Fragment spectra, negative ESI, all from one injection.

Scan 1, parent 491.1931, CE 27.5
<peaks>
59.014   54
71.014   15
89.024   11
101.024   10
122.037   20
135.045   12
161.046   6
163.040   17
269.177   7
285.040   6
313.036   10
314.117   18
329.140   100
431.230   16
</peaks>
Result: Likely formula C25H32O10 ([M-H]-, ion C25H31O10-). (p = 0.96).
Fragment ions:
  329.140 C19H21O5-
  314.117 C18H18O5-•
  285.040 C15H9O6-
  269.177 C15H25O4-
  163.040 C9H7O3-
  161.046 C6H9O5-
  135.045 C8H7O2-
  122.037 C7H6O2-•
  101.024 C4H5O3-
  89.024 C3H5O3-
  71.014 C3H3O2-
  59.014 C2H3O2-

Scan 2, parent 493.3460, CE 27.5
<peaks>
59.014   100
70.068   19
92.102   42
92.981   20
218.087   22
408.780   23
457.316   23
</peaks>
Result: No confident match or formula.

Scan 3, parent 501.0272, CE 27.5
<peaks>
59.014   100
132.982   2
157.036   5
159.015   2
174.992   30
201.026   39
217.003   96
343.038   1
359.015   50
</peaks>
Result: Unknown.

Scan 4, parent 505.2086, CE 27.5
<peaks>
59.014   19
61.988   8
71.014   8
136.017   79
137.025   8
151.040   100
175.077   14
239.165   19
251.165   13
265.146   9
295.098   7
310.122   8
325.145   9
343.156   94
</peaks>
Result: Likely formula C26H34O10 ([M-H]-, ion C26H33O10-). (p = 0.95).
Structure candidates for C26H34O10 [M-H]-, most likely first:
  12% COc1cc(C2OC(c3ccc(OC4OC(CO)C(O)C(O)C4O)c(OC)c3)C(C)C2C)ccc1O
  88% none of these
Fragment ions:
  343.156 C20H23O5-
  325.145 C20H21O4-
  295.098 C18H15O4-
  265.146 C15H21O4-
  251.165 C15H23O3-
  239.165 C14H23O3-
  175.077 C11H11O2-
  151.040 C8H7O3-
  137.025 C7H5O3-
  136.017 C7H4O3-•
  71.014 C3H3O2-
  59.014 C2H3O2-

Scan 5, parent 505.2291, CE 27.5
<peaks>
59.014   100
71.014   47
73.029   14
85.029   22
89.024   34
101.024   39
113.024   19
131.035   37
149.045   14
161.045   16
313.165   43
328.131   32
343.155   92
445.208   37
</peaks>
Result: The ion is C23H37O12-. (p = 1.00).
Fragment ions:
  445.208 C21H33O10- loss of C2H4O2
  343.155 C20H23O5-
  313.165 C16H25O6-
  161.045 C6H9O5-
  149.045 C5H9O5-
  131.035 C5H7O4-
  113.024 C5H5O3-
  101.024 C4H5O3-
  89.024 C3H5O3-
  85.029 C4H5O2-
  73.029 C3H5O2-
  71.014 C3H3O2-
  59.014 C2H3O2-

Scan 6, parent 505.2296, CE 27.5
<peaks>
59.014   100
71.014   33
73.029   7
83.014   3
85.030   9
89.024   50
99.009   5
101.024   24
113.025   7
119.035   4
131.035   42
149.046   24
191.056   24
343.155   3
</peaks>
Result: The ion is C23H37O12-. (p = 1.00).
Fragment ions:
  191.056 C7H11O6-
  149.046 C5H9O5-
  131.035 C5H7O4-
  113.025 C5H5O3-
  101.024 C4H5O3-
  99.009 C4H3O3-
  89.024 C3H5O3-
  85.030 C4H5O2-
  73.029 C3H5O2-
  71.014 C3H3O2-
  59.014 C2H3O2-

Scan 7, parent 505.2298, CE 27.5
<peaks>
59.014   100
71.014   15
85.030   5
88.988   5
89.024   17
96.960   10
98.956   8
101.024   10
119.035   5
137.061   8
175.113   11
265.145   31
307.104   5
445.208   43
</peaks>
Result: The ion is C23H37O12-. (p = 0.99).
Fragment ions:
  445.208 C21H33O10- loss of C2H4O2
  307.104 C12H19O9-
  265.145 C15H21O4-
  175.113 C12H15O-
  137.061 C8H9O2-
  119.035 C4H7O4-
  101.024 C4H5O3-
  89.024 C3H5O3-
  88.988 C2HO4-
  85.030 C4H5O2-
  71.014 C3H3O2-
  59.014 C2H3O2-

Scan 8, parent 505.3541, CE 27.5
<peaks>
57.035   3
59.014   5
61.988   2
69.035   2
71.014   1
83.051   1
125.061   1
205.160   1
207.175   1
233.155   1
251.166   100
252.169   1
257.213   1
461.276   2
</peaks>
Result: Ion C30H49O6-; neutral C30H50O6, RDBE 6; structure open.
Fragment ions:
  251.166 C15H23O3-
  59.014 C2H3O2-

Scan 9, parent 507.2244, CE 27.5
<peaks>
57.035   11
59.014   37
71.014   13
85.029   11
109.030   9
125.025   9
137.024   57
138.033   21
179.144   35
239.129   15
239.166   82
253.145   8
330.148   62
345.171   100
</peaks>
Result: Likely formula C26H36O10 ([M-H]-, ion C26H35O10-). (p = 1.00).
Fragment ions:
  345.171 C20H25O5-
  330.148 C19H22O5-•
  253.145 C14H21O4-
  239.166 C14H23O3-
  239.129 C13H19O4-
  179.144 C12H19O-
  138.033 C7H6O3-•
  137.024 C7H5O3-
  125.025 C6H5O3-
  109.030 C6H5O2-
  85.029 C4H5O2-
  71.014 C3H3O2-
  59.014 C2H3O2-
  57.035 C3H5O-

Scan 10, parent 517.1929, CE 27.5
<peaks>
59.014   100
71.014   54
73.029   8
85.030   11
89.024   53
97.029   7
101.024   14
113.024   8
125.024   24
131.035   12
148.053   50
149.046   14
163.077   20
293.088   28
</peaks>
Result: Likely formula C22H32O11 ([M+HCOO]-, ion C23H33O13-). (p = 0.75).
Fragment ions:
  293.088 C11H17O9-
  163.077 C10H11O2-
  149.046 C5H9O5-
  148.053 C9H8O2-•
  131.035 C5H7O4-
  125.024 C6H5O3-
  113.024 C5H5O3-
  101.024 C4H5O3-
  97.029 C5H5O2-
  89.024 C3H5O3-
  85.030 C4H5O2-
  73.029 C3H5O2-
  71.014 C3H3O2-
  59.014 C2H3O2-

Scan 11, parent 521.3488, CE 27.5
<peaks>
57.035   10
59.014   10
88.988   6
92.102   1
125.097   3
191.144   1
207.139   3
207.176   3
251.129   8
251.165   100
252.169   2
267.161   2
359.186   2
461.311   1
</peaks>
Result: Formula only (level 4): C30H50O7, [M-H]-.
Fragment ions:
  251.165 C15H23O3-
  251.129 C14H19O4-
  88.988 C2HO4-
  59.014 C2H3O2-
  57.035 C3H5O-

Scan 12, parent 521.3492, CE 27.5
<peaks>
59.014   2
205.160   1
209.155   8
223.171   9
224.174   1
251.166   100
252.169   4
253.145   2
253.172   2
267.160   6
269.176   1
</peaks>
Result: No annotation.

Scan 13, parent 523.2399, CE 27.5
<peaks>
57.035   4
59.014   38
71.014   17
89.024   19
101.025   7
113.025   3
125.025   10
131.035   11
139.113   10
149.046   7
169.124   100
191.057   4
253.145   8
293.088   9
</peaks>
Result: The ion is C23H39O13-. (p = 1.00).
Fragment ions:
  293.088 C11H17O9-
  253.145 C14H21O4-
  191.057 C7H11O6-
  169.124 C10H17O2-
  149.046 C5H9O5-
  139.113 C9H15O-
  131.035 C5H7O4-
  125.025 C6H5O3-
  101.025 C4H5O3-
  89.024 C3H5O3-
  71.014 C3H3O2-
  59.014 C2H3O2-

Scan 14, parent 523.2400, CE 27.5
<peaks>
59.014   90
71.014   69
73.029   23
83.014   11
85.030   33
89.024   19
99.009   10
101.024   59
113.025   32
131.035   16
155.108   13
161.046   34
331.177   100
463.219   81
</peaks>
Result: The ion is C23H39O13-. (p = 1.00).
Fragment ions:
  463.219 C21H35O11- loss of C2H4O2
  331.177 C16H27O7-
  161.046 C6H9O5-
  155.108 C9H15O2-
  131.035 C5H7O4-
  113.025 C5H5O3-
  101.024 C4H5O3-
  99.009 C4H3O3-
  89.024 C3H5O3-
  85.030 C4H5O2-
  83.014 C4H3O2-
  73.029 C3H5O2-
  71.014 C3H3O2-
  59.014 C2H3O2-

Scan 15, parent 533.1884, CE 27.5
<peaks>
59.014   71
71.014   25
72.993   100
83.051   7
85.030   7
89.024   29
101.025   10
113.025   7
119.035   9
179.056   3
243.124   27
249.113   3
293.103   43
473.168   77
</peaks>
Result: The ion is C23H33O14-. (p = 1.00).
Fragment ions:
  473.168 C21H29O12- loss of C2H4O2
  293.103 C15H17O6-
  243.124 C12H19O5-
  119.035 C4H7O4-
  113.025 C5H5O3-
  101.025 C4H5O3-
  89.024 C3H5O3-
  85.030 C4H5O2-
  83.051 C5H7O-
  72.993 C2HO3-
  71.014 C3H3O2-
  59.014 C2H3O2-

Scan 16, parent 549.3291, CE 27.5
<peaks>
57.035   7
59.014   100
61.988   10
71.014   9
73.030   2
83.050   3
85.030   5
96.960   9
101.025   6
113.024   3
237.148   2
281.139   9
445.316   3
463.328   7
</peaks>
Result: Likely formula C27H50O11 ([M-H]-, ion C27H49O11-). (p = 0.92).
Fragment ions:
  463.328 C24H47O8- loss of C3H2O3
  281.139 C15H21O5-
  101.025 C4H5O3-
  85.030 C4H5O2-
  71.014 C3H3O2-
  59.014 C2H3O2-
  57.035 C3H5O-

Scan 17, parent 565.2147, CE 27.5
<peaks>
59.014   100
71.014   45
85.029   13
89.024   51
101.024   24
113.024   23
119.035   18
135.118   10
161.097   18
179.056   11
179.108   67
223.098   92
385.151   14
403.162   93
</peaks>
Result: Likely formula C24H38O15 ([M-H]-, ion C24H37O15-). (p = 0.99).
Fragment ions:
  403.162 C18H27O10-
  385.151 C18H25O9-
  223.098 C12H15O4-
  179.108 C11H15O2-
  179.056 C6H11O6-
  161.097 C11H13O-
  135.118 C10H15-
  119.035 C4H7O4-
  113.024 C5H5O3-
  101.024 C4H5O3-
  89.024 C3H5O3-
  85.029 C4H5O2-
  71.014 C3H3O2-
  59.014 C2H3O2-

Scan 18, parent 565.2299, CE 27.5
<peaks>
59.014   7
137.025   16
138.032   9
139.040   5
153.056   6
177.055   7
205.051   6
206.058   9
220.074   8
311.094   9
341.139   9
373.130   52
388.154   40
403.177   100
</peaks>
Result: Likely formula C28H38O12 ([M-H]-, ion C28H37O12-). (p = 1.00).
Fragment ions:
  403.177 C22H27O7-
  388.154 C21H24O7-•
  373.130 C20H21O7-
  341.139 C20H21O5-
  311.094 C18H15O5-
  205.051 C11H9O4-
  177.055 C10H9O3-
  153.056 C8H9O3-
  139.040 C7H7O3-
  137.025 C7H5O3-
  59.014 C2H3O2-

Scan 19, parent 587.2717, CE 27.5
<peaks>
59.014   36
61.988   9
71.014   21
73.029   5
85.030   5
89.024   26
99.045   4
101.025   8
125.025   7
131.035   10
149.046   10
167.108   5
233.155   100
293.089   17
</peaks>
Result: Likely formula C26H40O11 ([M+CH3COO]-, ion C28H43O13-). (p = 0.92).
Fragment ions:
  293.089 C11H17O9-
  233.155 C15H21O2-
  167.108 C10H15O2-
  149.046 C5H9O5-
  131.035 C5H7O4-
  125.025 C6H5O3-
  101.025 C4H5O3-
  99.045 C5H7O2-
  89.024 C3H5O3-
  85.030 C4H5O2-
  73.029 C3H5O2-
  71.014 C3H3O2-
  59.014 C2H3O2-

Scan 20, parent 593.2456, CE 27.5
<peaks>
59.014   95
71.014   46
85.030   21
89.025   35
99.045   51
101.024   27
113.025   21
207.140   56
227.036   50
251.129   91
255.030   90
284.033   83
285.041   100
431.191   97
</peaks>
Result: Likely formula C26H42O15 ([M-H]-, ion C26H41O15-). (p = 0.95).
Fragment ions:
  285.041 C15H9O6-
  284.033 C15H8O6-•
  251.129 C14H19O4-
  227.036 C13H7O4-
  207.140 C13H19O2-
  113.025 C5H5O3-
  101.024 C4H5O3-
  99.045 C5H7O2-
  89.025 C3H5O3-
  85.030 C4H5O2-
  71.014 C3H3O2-
  59.014 C2H3O2-

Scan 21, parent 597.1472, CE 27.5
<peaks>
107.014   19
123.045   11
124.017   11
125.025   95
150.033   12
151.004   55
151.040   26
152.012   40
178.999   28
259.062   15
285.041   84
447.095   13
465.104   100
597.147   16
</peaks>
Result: Likely formula C26H30O16 ([M-H]-, ion C26H29O16-). (p = 0.96).
Fragment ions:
  597.147 C26H29O16- (precursor)
  465.104 C21H21O12-
  447.095 C21H19O11-
  285.041 C15H9O6-
  259.062 C14H11O5-
  152.012 C7H4O4-•
  151.040 C8H7O3-
  150.033 C8H6O3-•
  125.025 C6H5O3-
  124.017 C6H4O3-•
  123.045 C7H7O2-

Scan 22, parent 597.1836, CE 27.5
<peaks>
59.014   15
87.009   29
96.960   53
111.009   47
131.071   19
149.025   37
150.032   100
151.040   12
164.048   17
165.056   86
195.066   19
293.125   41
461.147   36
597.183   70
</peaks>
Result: The ion is C27H33O15-. (p = 0.95).
Fragment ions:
  597.183 C27H33O15- (precursor)
  461.147 C23H25O10-
  293.125 C12H21O8-
  195.066 C10H11O4-
  165.056 C9H9O3-
  164.048 C9H8O3-•
  151.040 C8H7O3-
  150.032 C8H6O3-•
  149.025 C8H5O3-
  131.071 C6H11O3-
  111.009 C5H3O3-
  87.009 C3H3O3-
  59.014 C2H3O2-

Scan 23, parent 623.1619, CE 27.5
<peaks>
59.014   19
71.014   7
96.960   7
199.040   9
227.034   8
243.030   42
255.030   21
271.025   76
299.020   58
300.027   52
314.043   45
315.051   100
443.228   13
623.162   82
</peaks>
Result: [M-H]-, C28H32O16, O(c1c(-c2ccc(O)c(OC)c2)oc2cc(O)cc(O)c2c1=O)C1OC(COC2OC(C)C(O)C(O)C2O)C(O)C(O)C1O, isorhamnetin-3-O-rutinoside [level 2] The isomer COc1cc(-c2oc3cc(O)cc(O)c3c(=O)c2OCC2OC(OC3OC(C)C(O)C(O)C3O)C(O)C(O)C2O)ccc1O fits about as well.
Fragment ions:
  623.162 C28H31O16- (precursor)
  315.051 C16H11O7-
  314.043 C16H10O7-•
  300.027 C15H8O7-•
  243.030 C13H7O5-
  227.034 C13H7O4-
  199.040 C12H7O3-

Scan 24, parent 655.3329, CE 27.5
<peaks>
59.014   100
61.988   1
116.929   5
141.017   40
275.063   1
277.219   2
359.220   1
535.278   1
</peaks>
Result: No annotation.

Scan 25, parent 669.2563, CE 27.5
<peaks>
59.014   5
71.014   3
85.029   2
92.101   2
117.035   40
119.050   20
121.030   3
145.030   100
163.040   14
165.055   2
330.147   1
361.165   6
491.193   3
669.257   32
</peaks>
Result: Likely formula C35H42O13 ([M-H]-, ion C35H41O13-). (p = 0.96).
Fragment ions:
  669.257 C35H41O13- (precursor)
  361.165 C20H25O6-
  163.040 C9H7O3-
  145.030 C9H5O2-
  119.050 C8H7O-
  117.035 C8H5O-
  59.014 C2H3O2-

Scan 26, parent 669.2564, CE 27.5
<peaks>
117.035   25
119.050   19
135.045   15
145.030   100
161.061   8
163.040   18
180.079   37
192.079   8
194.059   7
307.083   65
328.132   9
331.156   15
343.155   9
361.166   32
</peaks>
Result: The ion is C35H41O13-. (p = 0.98).
Fragment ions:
  361.166 C20H25O6-
  343.155 C20H23O5-
  331.156 C19H23O5-
  307.083 C15H15O7-
  180.079 C10H12O3-•
  163.040 C9H7O3-
  161.061 C10H9O2-
  145.030 C9H5O2-
  135.045 C8H7O2-
  119.050 C8H7O-
  117.035 C8H5O-

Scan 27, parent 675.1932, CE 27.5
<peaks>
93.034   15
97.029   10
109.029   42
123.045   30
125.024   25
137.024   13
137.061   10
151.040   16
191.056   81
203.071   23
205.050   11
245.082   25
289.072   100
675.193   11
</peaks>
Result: Likely formula C32H36O16 ([M-H]-, ion C32H35O16-). (p = 0.94).
Structure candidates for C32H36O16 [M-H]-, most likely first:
  15% O=C(OC1CC(O)(C(=O)O)CC(O)C1O)C1C(c2ccc(O)cc2)C(C(=O)OC2CC(O)(C(=O)O)CC(O)C2O)C1c1ccc(O)cc1 (in silico)
  85% none of these
Fragment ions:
  675.193 C32H35O16- (precursor)
  289.072 C15H13O6-
  245.082 C14H13O4-
  205.050 C11H9O4-
  203.071 C12H11O3-
  191.056 C7H11O6-
  151.040 C8H7O3-
  137.061 C8H9O2-
  137.024 C7H5O3-
  125.024 C6H5O3-
  123.045 C7H7O2-
  109.029 C6H5O2-
  97.029 C5H5O2-
  93.034 C6H5O-

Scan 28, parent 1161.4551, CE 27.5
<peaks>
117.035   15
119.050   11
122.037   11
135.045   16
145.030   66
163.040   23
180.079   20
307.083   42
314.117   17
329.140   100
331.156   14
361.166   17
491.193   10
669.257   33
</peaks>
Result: Not annotated.

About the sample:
Species named by the depositors: Illicium henryi
MS platform: Q Exactive
Study: Reference metabolome of Illicium henryi, several tissues, redundant spectra removed
